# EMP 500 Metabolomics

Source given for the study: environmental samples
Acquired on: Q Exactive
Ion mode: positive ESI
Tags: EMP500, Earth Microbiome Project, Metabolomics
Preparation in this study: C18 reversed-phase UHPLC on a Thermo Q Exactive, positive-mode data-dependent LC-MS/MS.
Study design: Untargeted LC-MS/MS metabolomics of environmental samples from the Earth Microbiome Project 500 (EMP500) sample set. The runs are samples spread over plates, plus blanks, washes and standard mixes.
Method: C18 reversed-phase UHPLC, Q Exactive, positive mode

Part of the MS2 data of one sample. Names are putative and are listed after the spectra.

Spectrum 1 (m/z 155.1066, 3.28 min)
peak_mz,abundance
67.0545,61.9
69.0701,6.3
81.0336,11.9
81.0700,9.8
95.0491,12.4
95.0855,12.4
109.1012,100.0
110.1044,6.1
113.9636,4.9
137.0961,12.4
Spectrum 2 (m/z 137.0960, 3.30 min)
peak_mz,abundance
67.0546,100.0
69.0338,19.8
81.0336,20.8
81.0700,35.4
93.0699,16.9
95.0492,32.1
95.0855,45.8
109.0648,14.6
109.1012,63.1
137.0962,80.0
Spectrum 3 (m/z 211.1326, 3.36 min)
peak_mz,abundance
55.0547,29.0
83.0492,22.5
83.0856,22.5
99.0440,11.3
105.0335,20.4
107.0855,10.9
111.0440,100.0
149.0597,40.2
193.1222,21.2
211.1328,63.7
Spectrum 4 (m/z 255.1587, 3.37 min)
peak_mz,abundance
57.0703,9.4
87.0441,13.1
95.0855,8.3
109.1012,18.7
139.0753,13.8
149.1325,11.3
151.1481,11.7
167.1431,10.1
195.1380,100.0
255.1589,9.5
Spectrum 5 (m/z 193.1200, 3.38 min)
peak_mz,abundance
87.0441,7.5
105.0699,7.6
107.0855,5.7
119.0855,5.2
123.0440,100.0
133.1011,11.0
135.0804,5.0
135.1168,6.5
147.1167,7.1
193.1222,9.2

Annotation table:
1 (155.1066): Composition C9H15O2+; not identified further.
Peaks:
- m/z 137.0961 C9H13O+ (loss of H2O)
- m/z 109.1012 C8H13+ (loss of CH2O2)
- m/z 95.0855 C7H11+ (loss of C2H4O2)
- m/z 95.0491 C6H7O+ (loss of C3H8O)
- m/z 81.0700 C6H9+ (loss of C3H6O2)
- m/z 81.0336 C5H5O+ (loss of C4H10O)
- m/z 69.0701 C5H9+ (loss of C4H6O2)
- m/z 67.0545 C5H7+ (loss of C4H8O2)
2 (137.0960): Composition C9H13O+; not identified further.
Peaks:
- m/z 137.0962 C9H13O+ (precursor)
- m/z 109.1012 C8H13+ (loss of CO)
- m/z 109.0648 C7H9O+ (loss of C2H4)
- m/z 95.0855 C7H11+ (loss of C2H2O)
- m/z 95.0492 C6H7O+ (loss of C3H6)
- m/z 93.0699 C7H9+ (loss of C2H4O)
- m/z 81.0700 C6H9+ (loss of C3H4O)
- m/z 81.0336 C5H5O+ (loss of C4H8)
- m/z 69.0338 C4H5O+ (loss of C5H8)
- m/z 67.0546 C5H7+ (loss of C4H6O)
3 (211.1326): Composition C12H19O3+; not identified further.
Peaks:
- m/z 211.1328 C12H19O3+ (precursor)
- m/z 193.1222 C12H17O2+ (loss of H2O)
- m/z 149.0597 C9H9O2+ (loss of C3H10O)
- m/z 111.0440 C6H7O2+ (loss of C6H12O)
- m/z 107.0855 C8H11+ (loss of C4H8O3)
- m/z 105.0335 C7H5O+ (loss of C5H14O2)
- m/z 99.0440 C5H7O2+ (loss of C7H12O)
- m/z 83.0856 C6H11+ (loss of C6H8O3)
- m/z 83.0492 C5H7O+ (loss of C7H12O2)
- m/z 55.0547 C4H7+ (loss of C8H12O3)
4 (255.1587): Composition C14H23O4+; not identified further.
Peaks:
- m/z 255.1589 C14H23O4+ (precursor)
- m/z 195.1380 C12H19O2+ (loss of C2H4O2)
- m/z 167.1431 C11H19O+ (loss of C3H4O3)
- m/z 151.1481 C11H19+ (loss of C3H4O4)
- m/z 149.1325 C11H17+ (loss of C3H6O4)
- m/z 139.0753 C8H11O2+ (loss of C6H12O2)
- m/z 109.1012 C8H13+ (loss of C6H10O4)
- m/z 95.0855 C7H11+ (loss of C7H12O4)
- m/z 87.0441 C4H7O2+ (loss of C10H16O2)
- m/z 57.0703 C4H9+ (loss of C10H14O4)
5 (193.1200): Composition C12H17O2+; not identified further.
Peaks:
- m/z 193.1222 C12H17O2+ (precursor)
- m/z 147.1167 C11H15+ (loss of CH2O2)
- m/z 135.1168 C10H15+ (loss of C2H2O2)
- m/z 135.0804 C9H11O+ (loss of C3H6O)
- m/z 133.1011 C10H13+ (loss of C2H4O2)
- m/z 123.0440 C7H7O2+ (loss of C5H10)
- m/z 119.0855 C9H11+ (loss of C3H6O2)
- m/z 107.0855 C8H11+ (loss of C4H6O2)
- m/z 105.0699 C8H9+ (loss of C4H8O2)
- m/z 87.0441 C4H7O2+ (loss of C8H10)
